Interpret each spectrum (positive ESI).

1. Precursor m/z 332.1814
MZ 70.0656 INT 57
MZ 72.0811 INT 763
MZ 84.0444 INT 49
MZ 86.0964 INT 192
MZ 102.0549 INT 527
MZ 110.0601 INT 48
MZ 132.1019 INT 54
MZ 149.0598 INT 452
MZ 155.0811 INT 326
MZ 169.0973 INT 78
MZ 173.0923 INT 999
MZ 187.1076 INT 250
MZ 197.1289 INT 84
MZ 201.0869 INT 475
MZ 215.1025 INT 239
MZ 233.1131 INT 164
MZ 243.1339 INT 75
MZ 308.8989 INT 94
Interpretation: Likely formula C14H25N3O6 ([M+H]+, ion C14H26N3O6+). Eluted at 1.1 min.
Fragment ions: m/z 243.1339 C11H19N2O4+; m/z 233.1131 C9H17N2O5+; m/z 215.1025 C9H15N2O4+; m/z 201.0869 C8H13N2O4+; m/z 197.1289 C10H17N2O2+; m/z 187.1076 C8H15N2O3+; m/z 173.0923 C7H13N2O3+; m/z 169.0973 C8H13N2O2+; m/z 155.0811 C7H11N2O2+; m/z 149.0598 C9H9O2+; m/z 132.1019 C6H14NO2+; m/z 110.0601 C6H8NO+; m/z 102.0549 C4H8NO2+; m/z 86.0964 C5H12N+; m/z 84.0444 C4H6NO+; m/z 72.0811 C4H10N+; m/z 70.0656 C4H8N+

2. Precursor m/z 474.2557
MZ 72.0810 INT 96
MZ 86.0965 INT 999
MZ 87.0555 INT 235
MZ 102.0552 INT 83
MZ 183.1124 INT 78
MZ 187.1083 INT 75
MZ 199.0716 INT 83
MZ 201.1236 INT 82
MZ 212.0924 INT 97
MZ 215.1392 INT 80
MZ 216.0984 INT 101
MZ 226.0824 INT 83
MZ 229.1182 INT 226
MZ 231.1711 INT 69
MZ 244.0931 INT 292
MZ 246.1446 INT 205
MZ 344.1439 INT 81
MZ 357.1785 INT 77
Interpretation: Likely formula C20H35N5O8 ([M+H]+, ion C20H36N5O8+). Likely class: Polypeptides. Eluted at 2.3 min.
Fragment ions: m/z 344.1439 C14H22N3O7+; m/z 246.1446 C10H20N3O4+; m/z 244.0931 C9H14N3O5+; m/z 231.1711 C11H23N2O3+; m/z 229.1182 C10H17N2O4+; m/z 226.0824 C9H12N3O4+; m/z 216.0984 C8H14N3O4+; m/z 215.1392 C10H19N2O3+; m/z 201.1236 C9H17N2O3+; m/z 199.0716 C8H11N2O4+; m/z 187.1083 C8H15N2O3+; m/z 183.1124 C9H15N2O2+; m/z 102.0552 C4H8NO2+; m/z 87.0555 C3H7N2O+; m/z 86.0965 C5H12N+; m/z 72.0810 C4H10N+
Ranked candidates for C20H35N5O8 [M+H]+: CC(C)CC(NC(=O)C(CCC(=O)O)NC(=O)C(N)CC(N)=O)C(=O)NC(C(=O)O)C(C)C (in silico) (10%); CCC(C)C(NC(=O)C(CCC(=O)O)NC(=O)C(N)CC(N)=O)C(=O)NC(C(=O)O)C(C)C (in silico) (3%); none of these (87%)

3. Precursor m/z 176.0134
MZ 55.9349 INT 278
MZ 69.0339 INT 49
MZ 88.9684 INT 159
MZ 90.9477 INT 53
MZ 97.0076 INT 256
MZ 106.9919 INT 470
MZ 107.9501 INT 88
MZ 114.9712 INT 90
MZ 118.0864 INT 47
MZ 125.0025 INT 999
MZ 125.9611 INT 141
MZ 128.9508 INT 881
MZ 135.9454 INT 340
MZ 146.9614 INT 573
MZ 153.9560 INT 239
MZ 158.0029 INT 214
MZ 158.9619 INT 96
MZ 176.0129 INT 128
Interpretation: Unknown. Eluted at 1.4 min.

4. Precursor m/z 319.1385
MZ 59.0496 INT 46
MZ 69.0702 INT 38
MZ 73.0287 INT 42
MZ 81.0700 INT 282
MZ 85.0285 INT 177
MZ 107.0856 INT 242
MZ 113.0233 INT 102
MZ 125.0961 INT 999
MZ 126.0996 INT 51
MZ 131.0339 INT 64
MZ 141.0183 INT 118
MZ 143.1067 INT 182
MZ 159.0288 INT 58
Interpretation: Composition C14H23O8+; not identified further. Eluted at 2.4 min.
Fragment ions: m/z 159.0288 C6H7O5+; m/z 143.1067 C8H15O2+; m/z 141.0183 C6H5O4+; m/z 131.0339 C5H7O4+; m/z 125.0961 C8H13O+; m/z 113.0233 C5H5O3+; m/z 107.0856 C8H11+; m/z 85.0285 C4H5O2+; m/z 81.0700 C6H9+; m/z 73.0287 C3H5O2+; m/z 59.0496 C3H7O+

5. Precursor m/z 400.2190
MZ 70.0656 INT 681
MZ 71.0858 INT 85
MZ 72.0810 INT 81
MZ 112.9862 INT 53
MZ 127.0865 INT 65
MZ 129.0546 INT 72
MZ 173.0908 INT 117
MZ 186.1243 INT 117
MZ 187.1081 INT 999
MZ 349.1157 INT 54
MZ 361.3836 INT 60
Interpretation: Likely formula C17H29N5O6 ([M+H]+, ion C17H30N5O6+). Eluted at 1.0 min.
Fragment ions: m/z 187.1081 C8H15N2O3+; m/z 186.1243 C8H16N3O2+; m/z 129.0546 C6H9O3+; m/z 127.0865 C6H11N2O+; m/z 112.9862 C4HO4+; m/z 72.0810 C4H10N+; m/z 71.0858 C5H11+; m/z 70.0656 C4H8N+
Ranked candidates for C17H29N5O6 [M+H]+: CC(NC(=O)C1CCCN1C(=O)C(NC(=O)C(N)CC(N)=O)C(C)C)C(=O)O (in silico) (18%); none of these (82%)

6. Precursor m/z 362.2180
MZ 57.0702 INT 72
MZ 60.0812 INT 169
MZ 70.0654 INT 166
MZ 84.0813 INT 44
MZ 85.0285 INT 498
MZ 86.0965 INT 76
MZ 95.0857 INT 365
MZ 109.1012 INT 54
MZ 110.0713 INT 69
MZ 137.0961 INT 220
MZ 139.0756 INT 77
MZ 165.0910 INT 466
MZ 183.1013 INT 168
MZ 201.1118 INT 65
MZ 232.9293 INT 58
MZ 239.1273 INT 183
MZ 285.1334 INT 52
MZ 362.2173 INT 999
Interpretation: Lipid CAR 10:1;O3 (C17H31NO7, [M+H]+); chains and positions are not fixed. Eluted at 2.2 min.
Fragment ions: m/z 362.2173 C17H32NO7+ (precursor); m/z 285.1334 C14H21O6+; m/z 201.1118 C10H17O4+; m/z 183.1013 C10H15O3+; m/z 165.0910 C10H13O2+; m/z 139.0756 C8H11O2+; m/z 137.0961 C9H13O+; m/z 109.1012 C8H13+; m/z 95.0857 C7H11+; m/z 86.0965 C5H12N+; m/z 85.0285 C4H5O2+; m/z 84.0813 C5H10N+; m/z 70.0654 C4H8N+; m/z 60.0812 C3H10N+; m/z 57.0702 C4H9+

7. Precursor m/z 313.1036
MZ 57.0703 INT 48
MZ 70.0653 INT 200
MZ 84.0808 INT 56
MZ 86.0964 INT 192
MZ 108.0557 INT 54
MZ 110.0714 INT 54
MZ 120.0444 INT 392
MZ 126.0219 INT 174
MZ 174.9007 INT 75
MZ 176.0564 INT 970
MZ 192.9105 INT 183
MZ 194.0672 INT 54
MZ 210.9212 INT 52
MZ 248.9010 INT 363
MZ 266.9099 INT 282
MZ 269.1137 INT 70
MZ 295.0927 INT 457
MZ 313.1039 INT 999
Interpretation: Tentative: Pteroic acid (C14H12N6O3, [M+H]+), C(=O)(O)c1ccc(NCc2cnc3[nH]c(N)nc(=O)c3n2)cc1, or a close isomer. Belongs to Organoheterocyclic compounds > Pteridines and derivatives. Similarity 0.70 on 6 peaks. Eluted at 2.4 min.
Fragment ions: m/z 313.1039 C14H13N6O3+ (precursor); m/z 295.0927 C14H11N6O2+; m/z 269.1137 C13H13N6O+; m/z 194.0672 C7H8N5O2+; m/z 176.0564 C7H6N5O+; m/z 120.0444 C7H6NO+; m/z 108.0557 C5H6N3+

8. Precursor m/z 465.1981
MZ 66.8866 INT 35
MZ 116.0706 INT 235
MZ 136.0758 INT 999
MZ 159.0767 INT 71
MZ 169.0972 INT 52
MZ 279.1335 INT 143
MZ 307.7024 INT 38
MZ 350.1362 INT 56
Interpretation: Likely formula C21H28N4O8 ([M+H]+, ion C21H29N4O8+). Eluted at 1.5 min.
Fragment ions: m/z 279.1335 C14H19N2O4+; m/z 169.0972 C8H13N2O2+; m/z 159.0767 C6H11N2O3+; m/z 136.0758 C8H10NO+; m/z 116.0706 C5H10NO2+

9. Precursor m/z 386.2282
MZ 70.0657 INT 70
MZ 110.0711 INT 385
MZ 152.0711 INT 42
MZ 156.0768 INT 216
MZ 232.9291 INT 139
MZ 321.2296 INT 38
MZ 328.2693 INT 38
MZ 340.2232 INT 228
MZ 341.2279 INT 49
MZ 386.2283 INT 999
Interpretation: Ion formula probably C18H32N3O6+. Likely class: Carboxylic acids and derivatives. Eluted at 1.6 min.
Fragment ions: m/z 386.2283 C18H32N3O6+ (precursor); m/z 340.2232 C17H30N3O4+; m/z 156.0768 C6H10N3O2+; m/z 152.0711 C8H10NO2+; m/z 110.0711 C5H8N3+; m/z 70.0657 C4H8N+

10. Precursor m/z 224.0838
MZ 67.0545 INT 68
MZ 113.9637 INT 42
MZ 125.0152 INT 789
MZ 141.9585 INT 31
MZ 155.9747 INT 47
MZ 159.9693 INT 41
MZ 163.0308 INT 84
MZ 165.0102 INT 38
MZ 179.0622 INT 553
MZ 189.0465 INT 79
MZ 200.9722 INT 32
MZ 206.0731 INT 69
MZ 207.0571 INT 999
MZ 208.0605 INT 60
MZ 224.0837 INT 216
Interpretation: Composition C12H15ClNO+; not identified further. Likely class: Benzene and substituted derivatives. Eluted at 2.4 min.
Fragment ions: m/z 224.0837 C12H15ClNO+ (precursor); m/z 207.0571 C12H12ClO+; m/z 206.0731 C12H13ClN+; m/z 189.0465 C12H10Cl+; m/z 179.0622 C11H12Cl+; m/z 163.0308 C10H8Cl+; m/z 125.0152 C7H6Cl+; m/z 67.0545 C5H7+

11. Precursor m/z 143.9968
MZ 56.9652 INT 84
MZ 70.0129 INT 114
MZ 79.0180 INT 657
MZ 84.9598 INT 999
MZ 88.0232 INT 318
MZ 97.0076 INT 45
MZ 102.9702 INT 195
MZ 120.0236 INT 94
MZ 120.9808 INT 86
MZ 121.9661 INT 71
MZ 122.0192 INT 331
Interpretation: No confident match or formula. Eluted at 2.4 min.

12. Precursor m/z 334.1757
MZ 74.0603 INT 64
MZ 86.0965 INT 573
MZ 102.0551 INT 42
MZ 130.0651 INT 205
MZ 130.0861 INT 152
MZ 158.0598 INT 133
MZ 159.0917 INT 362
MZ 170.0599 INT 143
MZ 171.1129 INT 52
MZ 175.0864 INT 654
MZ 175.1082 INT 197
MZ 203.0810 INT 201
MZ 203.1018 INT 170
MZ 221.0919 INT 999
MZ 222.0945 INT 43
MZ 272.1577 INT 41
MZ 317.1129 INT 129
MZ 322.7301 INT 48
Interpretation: Likely formula C17H23N3O4 ([M+H]+, ion C17H24N3O4+). Eluted at 0.9 min.
Fragment ions: m/z 221.0919 C11H13N2O3+; m/z 203.1018 C8H15N2O4+; m/z 203.0810 C11H11N2O2+; m/z 175.1082 C7H15N2O3+; m/z 175.0864 C10H11N2O+; m/z 171.1129 C8H15N2O2+; m/z 170.0599 C11H8NO+; m/z 159.0917 C10H11N2+; m/z 158.0598 C10H8NO+; m/z 130.0861 C6H12NO2+; m/z 130.0651 C9H8N+; m/z 102.0551 C4H8NO2+; m/z 86.0965 C5H12N+; m/z 74.0603 C3H8NO+
Ranked candidates for C17H23N3O4 [M+H]+: CC(C)CC(N)C(=O)NC(CC1C(=O)Nc2ccccc21)C(=O)O (in silico) (11%); none of these (89%)

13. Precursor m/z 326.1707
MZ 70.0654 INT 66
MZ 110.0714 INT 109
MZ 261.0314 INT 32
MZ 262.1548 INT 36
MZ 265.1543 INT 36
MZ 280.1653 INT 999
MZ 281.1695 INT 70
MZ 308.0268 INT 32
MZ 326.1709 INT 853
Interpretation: Likely formula C15H23N3O5 ([M+H]+, ion C15H24N3O5+). Eluted at 1.7 min.
Fragment ions: m/z 326.1709 C15H24N3O5+ (precursor); m/z 280.1653 C14H22N3O3+; m/z 110.0714 C5H8N3+; m/z 70.0654 C4H8N+

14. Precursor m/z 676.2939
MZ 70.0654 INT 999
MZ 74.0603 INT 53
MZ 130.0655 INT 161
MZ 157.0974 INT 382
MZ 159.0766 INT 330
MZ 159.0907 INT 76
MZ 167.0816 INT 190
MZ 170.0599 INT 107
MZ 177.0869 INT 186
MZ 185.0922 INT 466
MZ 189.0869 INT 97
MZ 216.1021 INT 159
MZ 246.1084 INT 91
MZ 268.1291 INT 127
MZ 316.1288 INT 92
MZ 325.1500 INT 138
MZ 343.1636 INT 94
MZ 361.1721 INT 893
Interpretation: Likely formula C30H41N7O11 ([M+H]+, ion C30H42N7O11+). Likely class: Polypeptides. Eluted at 2.3 min.
Fragment ions: m/z 361.1721 C14H25N4O7+; m/z 316.1288 C16H18N3O4+; m/z 268.1291 C12H18N3O4+; m/z 246.1084 C9H16N3O5+; m/z 216.1021 C13H14NO2+; m/z 189.0869 C7H13N2O4+; m/z 185.0922 C8H13N2O3+; m/z 177.0869 C6H13N2O4+; m/z 170.0599 C11H8NO+; m/z 167.0816 C8H11N2O2+; m/z 159.0907 C10H11N2+; m/z 159.0766 C6H11N2O3+; m/z 157.0974 C7H13N2O2+; m/z 130.0655 C9H8N+; m/z 74.0603 C3H8NO+; m/z 70.0654 C4H8N+

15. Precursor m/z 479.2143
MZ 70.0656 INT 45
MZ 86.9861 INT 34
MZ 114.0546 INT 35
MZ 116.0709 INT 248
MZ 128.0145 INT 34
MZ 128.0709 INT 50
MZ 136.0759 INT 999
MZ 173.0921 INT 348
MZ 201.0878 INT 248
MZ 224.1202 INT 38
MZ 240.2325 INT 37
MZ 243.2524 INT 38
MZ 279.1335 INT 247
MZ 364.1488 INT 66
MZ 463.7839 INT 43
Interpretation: Likely formula C22H30N4O8 ([M+H]+, ion C22H31N4O8+). Eluted at 2.0 min.
Fragment ions: m/z 364.1488 C17H22N3O6+; m/z 279.1335 C14H19N2O4+; m/z 201.0878 C8H13N2O4+; m/z 173.0921 C7H13N2O3+; m/z 136.0759 C8H10NO+; m/z 128.0709 C6H10NO2+; m/z 116.0709 C5H10NO2+; m/z 70.0656 C4H8N+

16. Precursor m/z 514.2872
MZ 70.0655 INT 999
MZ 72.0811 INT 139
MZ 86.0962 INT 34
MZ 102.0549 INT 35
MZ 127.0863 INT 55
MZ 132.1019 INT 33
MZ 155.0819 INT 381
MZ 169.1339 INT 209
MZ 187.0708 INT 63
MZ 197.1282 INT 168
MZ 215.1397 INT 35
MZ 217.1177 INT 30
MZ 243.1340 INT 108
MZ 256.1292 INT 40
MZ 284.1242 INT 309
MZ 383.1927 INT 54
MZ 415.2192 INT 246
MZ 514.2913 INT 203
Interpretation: Likely formula C23H39N5O8 ([M+H]+, ion C23H40N5O8+). Eluted at 2.4 min.
Fragment ions: m/z 514.2913 C23H40N5O8+ (precursor); m/z 415.2192 C18H31N4O7+; m/z 383.1927 C17H27N4O6+; m/z 284.1242 C12H18N3O5+; m/z 243.1340 C11H19N2O4+; m/z 197.1282 C10H17N2O2+; m/z 187.0708 C7H11N2O4+; m/z 169.1339 C9H17N2O+; m/z 155.0819 C7H11N2O2+; m/z 127.0863 C6H11N2O+; m/z 72.0811 C4H10N+; m/z 70.0655 C4H8N+
Ranked candidates for C23H39N5O8 [M+H]+: CC(C)CC(NC(=O)C(CCC(=O)O)NC(=O)CNC(=O)C1CCCN1C(=O)C(N)C(C)C)C(=O)O (in silico) (9%); CCC(C)C(NC(=O)C(CCC(=O)O)NC(=O)CNC(=O)C1CCCN1C(=O)C(N)C(C)C)C(=O)O (in silico) (4%); none of these (87%)

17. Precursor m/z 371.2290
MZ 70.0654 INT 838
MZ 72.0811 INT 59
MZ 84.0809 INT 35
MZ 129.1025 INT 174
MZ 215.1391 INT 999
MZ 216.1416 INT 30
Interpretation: Likely formula C17H30N4O5 ([M+H]+, ion C17H31N4O5+). Likely class: Polypeptides. Eluted at 2.1 min.
Fragment ions: m/z 215.1391 C10H19N2O3+; m/z 129.1025 C6H13N2O+; m/z 72.0811 C4H10N+; m/z 70.0654 C4H8N+
Ranked candidates for C17H30N4O5 [M+H]+: CC(C)C(NC(=O)C1CCCN1C(=O)C(NC(=O)CN)C(C)C)C(=O)O (in silico) (21%); none of these (79%)

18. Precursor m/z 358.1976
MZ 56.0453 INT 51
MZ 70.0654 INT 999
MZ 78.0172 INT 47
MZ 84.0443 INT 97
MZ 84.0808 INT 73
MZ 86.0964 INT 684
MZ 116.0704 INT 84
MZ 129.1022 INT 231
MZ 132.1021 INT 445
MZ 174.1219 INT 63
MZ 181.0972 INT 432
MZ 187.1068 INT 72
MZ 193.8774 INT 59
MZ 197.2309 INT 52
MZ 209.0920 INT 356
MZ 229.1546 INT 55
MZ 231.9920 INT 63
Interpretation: Likely formula C16H27N3O6 ([M+H]+, ion C16H28N3O6+). Eluted at 1.0 min.
Fragment ions: m/z 229.1546 C11H21N2O3+; m/z 209.0920 C10H13N2O3+; m/z 187.1068 C8H15N2O3+; m/z 181.0972 C9H13N2O2+; m/z 132.1021 C6H14NO2+; m/z 129.1022 C6H13N2O+; m/z 116.0704 C5H10NO2+; m/z 86.0964 C5H12N+; m/z 84.0808 C5H10N+; m/z 84.0443 C4H6NO+; m/z 70.0654 C4H8N+
Ranked candidates for C16H27N3O6 [M+H]+: Glu-Pro-Ile, CCC(C)C(NC(=O)C1CCCN1C(=O)C(N)CCC(=O)O)C(=O)O (15%); Glu-Pro-Leu, CC(C)CC(NC(=O)C1CCCN1C(=O)C(N)CCC(=O)O)C(=O)O (8%); Glu-Ile-Pro, CCC(C)C(NC(=O)C(N)CCC(=O)O)C(=O)N1CCCC1C(=O)O (6%); none of these (71%)

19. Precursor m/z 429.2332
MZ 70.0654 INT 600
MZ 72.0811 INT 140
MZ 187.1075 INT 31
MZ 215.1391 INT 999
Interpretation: Likely formula C19H32N4O7 ([M+H]+, ion C19H33N4O7+). Likely class: Polypeptides. Eluted at 1.4 min.
Fragment ions: m/z 215.1391 C10H19N2O3+; m/z 72.0811 C4H10N+; m/z 70.0654 C4H8N+
Ranked candidates for C19H32N4O7 [M+H]+: CC(C)C(N)C(=O)NC(CC(=O)O)C(=O)N1CCCC1C(=O)NC(C(=O)O)C(C)C (in silico) (22%); none of these (78%)

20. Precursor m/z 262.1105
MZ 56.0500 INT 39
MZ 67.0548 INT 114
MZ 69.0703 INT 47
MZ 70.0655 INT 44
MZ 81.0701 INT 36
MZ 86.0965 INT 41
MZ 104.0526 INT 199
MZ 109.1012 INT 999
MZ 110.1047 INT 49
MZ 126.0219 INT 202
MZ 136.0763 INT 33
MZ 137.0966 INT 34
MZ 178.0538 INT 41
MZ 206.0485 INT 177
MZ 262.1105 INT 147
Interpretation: Composition C11H20NO4S+; not identified further. Eluted at 1.4 min.
Fragment ions: m/z 262.1105 C11H20NO4S+ (precursor); m/z 206.0485 C7H12NO4S+; m/z 178.0538 C6H12NO3S+; m/z 126.0219 C2H8NO3S+; m/z 109.1012 C8H13+; m/z 104.0526 C4H10NS+; m/z 86.0965 C5H12N+; m/z 70.0655 C4H8N+; m/z 69.0703 C5H9+; m/z 67.0548 C5H7+

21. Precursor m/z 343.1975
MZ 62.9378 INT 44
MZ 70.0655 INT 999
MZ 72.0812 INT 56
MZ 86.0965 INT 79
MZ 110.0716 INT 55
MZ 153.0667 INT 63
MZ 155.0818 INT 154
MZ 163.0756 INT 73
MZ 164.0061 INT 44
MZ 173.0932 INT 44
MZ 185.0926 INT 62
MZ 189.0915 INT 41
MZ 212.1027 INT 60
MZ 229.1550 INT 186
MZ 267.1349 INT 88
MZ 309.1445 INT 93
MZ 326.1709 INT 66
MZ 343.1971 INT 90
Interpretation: Likely formula C15H26N4O5 ([M+H]+, ion C15H27N4O5+). Eluted at 1.2 min.
Fragment ions: m/z 343.1971 C15H27N4O5+ (precursor); m/z 326.1709 C15H24N3O5+; m/z 267.1349 C13H19N2O4+; m/z 229.1550 C11H21N2O3+; m/z 212.1027 C9H14N3O3+; m/z 189.0915 C12H13O2+; m/z 185.0926 C8H13N2O3+; m/z 163.0756 C10H11O2+; m/z 155.0818 C7H11N2O2+; m/z 153.0667 C7H9N2O2+; m/z 110.0716 C5H8N3+; m/z 86.0965 C5H12N+; m/z 72.0812 C4H10N+; m/z 70.0655 C4H8N+

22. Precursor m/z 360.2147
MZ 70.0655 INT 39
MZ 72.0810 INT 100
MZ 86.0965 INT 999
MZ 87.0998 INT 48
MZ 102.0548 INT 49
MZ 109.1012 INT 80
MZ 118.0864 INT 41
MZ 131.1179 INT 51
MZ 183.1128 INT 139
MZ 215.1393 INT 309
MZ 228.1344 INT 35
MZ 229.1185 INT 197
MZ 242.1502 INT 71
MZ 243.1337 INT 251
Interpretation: Likely formula C16H29N3O6 ([M+H]+, ion C16H30N3O6+). Eluted at 2.3 min.
Fragment ions: m/z 243.1337 C11H19N2O4+; m/z 242.1502 C11H20N3O3+; m/z 229.1185 C10H17N2O4+; m/z 215.1393 C10H19N2O3+; m/z 183.1128 C9H15N2O2+; m/z 131.1179 C6H15N2O+; m/z 118.0864 C5H12NO2+; m/z 109.1012 C8H13+; m/z 102.0548 C4H8NO2+; m/z 86.0965 C5H12N+; m/z 72.0810 C4H10N+
Ranked candidates for C16H29N3O6 [M+H]+: Ile-Glu-Val, CCC(C)C(N)C(=O)NC(CCC(=O)O)C(=O)NC(C(=O)O)C(C)C (43%); Leu-Glu-Val, CC(C)CC(N)C(=O)NC(CCC(=O)O)C(=O)NC(C(=O)O)C(C)C (9%); none of these (48%)

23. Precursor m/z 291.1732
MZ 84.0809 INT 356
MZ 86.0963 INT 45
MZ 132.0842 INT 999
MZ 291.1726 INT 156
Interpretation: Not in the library, but it fragments like Met-Leu (CSCCC(N)C(=O)NC(CC(C)C)C(=O)O) offset by +28.0313 = +C2H4. Formula C13H26N2O3S, [M+H]+. The scaffold is a hypothesis. Eluted at 2.2 min.
Fragment ions: m/z 291.1726 C13H27N2O3S+ (precursor); m/z 132.0842 C6H14NS+; m/z 86.0963 C5H12N+; m/z 84.0809 C5H10N+

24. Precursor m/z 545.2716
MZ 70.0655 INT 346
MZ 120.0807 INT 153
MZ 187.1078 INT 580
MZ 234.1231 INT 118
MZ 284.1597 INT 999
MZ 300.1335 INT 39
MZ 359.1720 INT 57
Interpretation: Likely formula C26H36N6O7 ([M+H]+, ion C26H37N6O7+). Eluted at 2.3 min.
Fragment ions: m/z 359.1720 C18H23N4O4+; m/z 284.1597 C13H22N3O4+; m/z 234.1231 C12H16N3O2+; m/z 187.1078 C8H15N2O3+; m/z 120.0807 C8H10N+; m/z 70.0655 C4H8N+
Ranked candidates for C26H36N6O7 [M+H]+: CC(NC(=O)C1CCCN1C(=O)C1CCCN1C(=O)C(Cc1ccccc1)NC(=O)C(N)CC(N)=O)C(=O)O (in silico) (22%); none of these (78%)

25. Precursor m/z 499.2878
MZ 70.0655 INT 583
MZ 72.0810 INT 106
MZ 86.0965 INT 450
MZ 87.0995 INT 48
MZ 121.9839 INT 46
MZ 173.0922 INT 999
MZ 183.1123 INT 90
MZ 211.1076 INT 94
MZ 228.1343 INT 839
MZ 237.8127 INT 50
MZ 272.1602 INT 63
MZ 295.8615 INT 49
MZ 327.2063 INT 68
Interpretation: Likely formula C22H38N6O7 ([M+H]+, ion C22H39N6O7+). Likely class: Polypeptides. Eluted at 2.4 min.
Fragment ions: m/z 327.2063 C20H27N2O2+; m/z 272.1602 C12H22N3O4+; m/z 228.1343 C10H18N3O3+; m/z 211.1076 C10H15N2O3+; m/z 183.1123 C9H15N2O2+; m/z 173.0922 C7H13N2O3+; m/z 86.0965 C5H12N+; m/z 72.0810 C4H10N+; m/z 70.0655 C4H8N+

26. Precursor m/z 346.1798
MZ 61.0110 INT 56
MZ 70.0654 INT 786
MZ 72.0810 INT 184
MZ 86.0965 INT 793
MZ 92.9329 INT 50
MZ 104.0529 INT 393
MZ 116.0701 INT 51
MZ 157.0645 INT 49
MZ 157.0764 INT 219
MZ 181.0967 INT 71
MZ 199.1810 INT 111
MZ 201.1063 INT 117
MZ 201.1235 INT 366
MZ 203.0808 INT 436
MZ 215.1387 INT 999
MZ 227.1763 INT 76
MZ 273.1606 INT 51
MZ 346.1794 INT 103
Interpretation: Likely formula C15H27N3O4S ([M+H]+, ion C15H28N3O4S+). Eluted at 2.0 min.
Fragment ions: m/z 346.1794 C15H28N3O4S+ (precursor); m/z 227.1763 C12H23N2O2+; m/z 215.1387 C10H19N2O3+; m/z 201.1235 C9H17N2O3+; m/z 201.1063 C9H17N2OS+; m/z 199.1810 C11H23N2O+; m/z 181.0967 C9H13N2O2+; m/z 157.0764 C10H9N2+; m/z 157.0645 C11H9O+; m/z 116.0701 C5H10NO2+; m/z 104.0529 C4H10NS+; m/z 86.0965 C5H12N+; m/z 72.0810 C4H10N+; m/z 70.0654 C4H8N+; m/z 61.0110 C2H5S+
Ranked candidates for C15H27N3O4S [M+H]+: Met-Pro-Val, CSCCC(N)C(=O)N1CCCC1C(=O)NC(C(=O)O)C(C)C (31%); none of these (69%)

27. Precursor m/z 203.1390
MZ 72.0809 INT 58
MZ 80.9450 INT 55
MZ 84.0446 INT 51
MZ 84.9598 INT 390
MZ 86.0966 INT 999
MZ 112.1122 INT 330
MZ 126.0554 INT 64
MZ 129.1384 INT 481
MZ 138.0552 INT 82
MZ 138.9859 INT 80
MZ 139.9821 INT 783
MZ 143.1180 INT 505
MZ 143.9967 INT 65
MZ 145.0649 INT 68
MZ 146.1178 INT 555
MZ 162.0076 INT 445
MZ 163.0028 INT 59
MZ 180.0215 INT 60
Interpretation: Likely formula C9H18N2O3 ([M+H]+, ion C9H19N2O3+). Likely class: Carboxylic acids and derivatives. Eluted at 1.9 min.
Fragment ions: m/z 146.1178 C7H16NO2+; m/z 143.1180 C7H15N2O+; m/z 129.1384 C7H17N2+; m/z 126.0554 C6H8NO2+; m/z 112.1122 C7H14N+; m/z 86.0966 C5H12N+; m/z 84.0446 C4H6NO+; m/z 72.0809 C4H10N+

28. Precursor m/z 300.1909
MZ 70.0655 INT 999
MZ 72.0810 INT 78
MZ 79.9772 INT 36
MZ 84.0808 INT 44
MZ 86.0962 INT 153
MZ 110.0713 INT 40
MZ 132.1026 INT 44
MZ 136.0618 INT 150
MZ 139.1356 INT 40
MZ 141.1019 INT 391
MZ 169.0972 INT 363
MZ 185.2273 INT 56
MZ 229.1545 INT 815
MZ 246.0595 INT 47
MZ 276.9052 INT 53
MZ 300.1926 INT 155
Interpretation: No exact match. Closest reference: diprotin A, CCC(C)C(N)C(=O)N1CCCC1C(=O)NC(C(=O)O)C(C)CC ([M+H]+ 342.2387), shifted by -42.0470 (-C3H6). That gives C14H25N3O4 ([M+H]+). Treat the relationship as a lead only. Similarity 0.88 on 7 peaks. Eluted at 1.1 min.
Fragment ions: m/z 300.1926 C14H26N3O4+ (precursor); m/z 229.1545 C11H21N2O3+; m/z 169.0972 C8H13N2O2+; m/z 141.1019 C7H13N2O+; m/z 132.1026 C6H14NO2+; m/z 86.0962 C5H12N+; m/z 84.0808 C5H10N+; m/z 72.0810 C4H10N+; m/z 70.0655 C4H8N+

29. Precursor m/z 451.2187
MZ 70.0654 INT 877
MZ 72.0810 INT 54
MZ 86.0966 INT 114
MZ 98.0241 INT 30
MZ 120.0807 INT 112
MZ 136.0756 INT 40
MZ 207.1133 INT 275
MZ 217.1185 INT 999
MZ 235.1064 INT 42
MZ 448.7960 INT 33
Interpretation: Likely formula C21H30N4O7 ([M+H]+, ion C21H31N4O7+). Likely class: Polypeptides. Eluted at 2.3 min.
Fragment ions: m/z 217.1185 C9H17N2O4+; m/z 207.1133 C11H15N2O2+; m/z 136.0756 C8H10NO+; m/z 120.0807 C8H10N+; m/z 86.0966 C5H12N+; m/z 72.0810 C4H10N+; m/z 70.0654 C4H8N+
Ranked candidates for C21H30N4O7 [M+H]+: CC(O)C(NC(=O)C1CCCN1C(=O)C(Cc1ccccc1)NC(=O)C(N)CO)C(=O)O (in silico) (22%); none of these (78%)

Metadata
Species: Mus musculus
MS platform: Q Exactive
Preparation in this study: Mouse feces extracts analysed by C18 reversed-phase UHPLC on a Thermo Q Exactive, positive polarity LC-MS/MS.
Material: feces
Medium: high-fat diet
Data set: SEED - Fpr1
